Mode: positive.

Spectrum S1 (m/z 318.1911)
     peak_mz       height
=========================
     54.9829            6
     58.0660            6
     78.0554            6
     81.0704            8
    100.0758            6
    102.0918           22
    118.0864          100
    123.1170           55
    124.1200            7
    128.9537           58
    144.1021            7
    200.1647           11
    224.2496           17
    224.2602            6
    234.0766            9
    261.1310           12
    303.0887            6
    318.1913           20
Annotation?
The ion is C15H28NO6+.
Annotated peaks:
- 318.1913: precursor
- 200.1647: C11H22NO2+
- 144.1021: C7H14NO2+
- 123.1170: C9H15+
- 118.0864: C5H12NO2+
- 102.0918: C5H12NO+
- 100.0758: C5H10NO+
- 81.0704: C6H9+
- 78.0554: C2H8NO2+
- 58.0660: C3H8N+

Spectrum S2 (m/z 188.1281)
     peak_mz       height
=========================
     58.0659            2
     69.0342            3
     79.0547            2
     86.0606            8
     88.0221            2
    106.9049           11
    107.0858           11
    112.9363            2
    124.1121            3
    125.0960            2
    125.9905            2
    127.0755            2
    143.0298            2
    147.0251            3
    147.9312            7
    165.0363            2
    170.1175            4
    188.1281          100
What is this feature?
The ion is C9H18NO3+.
Annotated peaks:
- 188.1281: precursor
- 170.1175: C9H16NO2+ loss of H2O
- 127.0755: C7H11O2+ loss of C2H7NO
- 125.0960: C8H13O+ loss of CH5NO2
- 124.1121: C8H14N+ loss of CH2O2 + H2O
- 107.0858: C8H11+ loss of CH7NO3
- 86.0606: C4H8NO+
- 79.0547: C6H7+
- 69.0342: C4H5O+
- 58.0659: C3H8N+
Structure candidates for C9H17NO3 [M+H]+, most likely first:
- 8-amino-7-oxononanoic acid, CC(N)C(=O)CCCCCC(=O)O, p=0.13
- 5-[(1S)-1-amino-2-hydroxyethyl]-3-propyloxolan-2-one, CCCC1CC(C(N)CO)OC1=O, p=0.03
- something else, p=0.84

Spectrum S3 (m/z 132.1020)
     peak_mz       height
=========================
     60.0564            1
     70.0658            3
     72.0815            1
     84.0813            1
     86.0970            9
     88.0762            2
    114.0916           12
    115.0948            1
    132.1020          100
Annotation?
[M+H]+ of C6H13NO2. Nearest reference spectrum 4-(2-Hydroxyethyl)morpholine, OCCN1CCOCC1; the fit is partial, so an isomer is as likely.
Annotated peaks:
- 132.1020: precursor
- 114.0916: C6H12NO+ loss of H2O
- 88.0762: C4H10NO+ loss of C2H4O
- 86.0970: C5H12N+ loss of CH2O2
- 84.0813: C5H10N+ loss of CH4O2
- 70.0658: C4H8N+ loss of C2H6O2

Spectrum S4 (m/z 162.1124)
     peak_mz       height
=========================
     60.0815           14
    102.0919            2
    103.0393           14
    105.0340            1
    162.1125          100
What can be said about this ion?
The ion is C7H16NO3+.
Annotated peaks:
- 162.1125: precursor
- 103.0393: C4H7O3+ loss of C3H9N
- 102.0919: C5H12NO+ loss of C2H4O2
- 60.0815: C3H10N+

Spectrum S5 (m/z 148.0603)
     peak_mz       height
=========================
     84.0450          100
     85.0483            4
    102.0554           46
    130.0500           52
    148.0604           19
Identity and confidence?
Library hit: glutamic acid; C5H9NO4; [M+H]+; C(N)(CCC(=O)O)C(=O)O. Belongs to Organic acids and derivatives > Carboxylic acids and derivatives.
Annotated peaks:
- 148.0604: precursor
- 130.0500: C5H8NO3+ loss of H2O
- 102.0554: C4H8NO2+ loss of CH2O2
- 84.0450: C4H6NO+ loss of CH2O2 + H2O

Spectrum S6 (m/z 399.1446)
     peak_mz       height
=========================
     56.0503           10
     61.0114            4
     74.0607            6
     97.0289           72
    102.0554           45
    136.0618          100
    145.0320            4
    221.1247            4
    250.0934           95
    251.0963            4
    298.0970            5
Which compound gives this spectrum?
C15H22N6O5S, seen as [M+H]+. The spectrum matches S-adenosyl-L-methionine, C[S+](CCC(N)C(=O)[O-])CC1OC(n2cnc3c(N)ncnc32)C(O)C1O (MSI level 2).
Annotated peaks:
- 298.0970: C11H16N5O3S+
- 250.0934: C10H12N5O3+ from *CC1OC(n2cnc3c(N)ncnc32)C(O)C1O
- 145.0320: C6H9O2S+
- 102.0554: C4H8NO2+
- 97.0289: C5H5O2+
- 74.0607: C3H8NO+
- 61.0114: C2H5S+
- 56.0503: C3H6N+
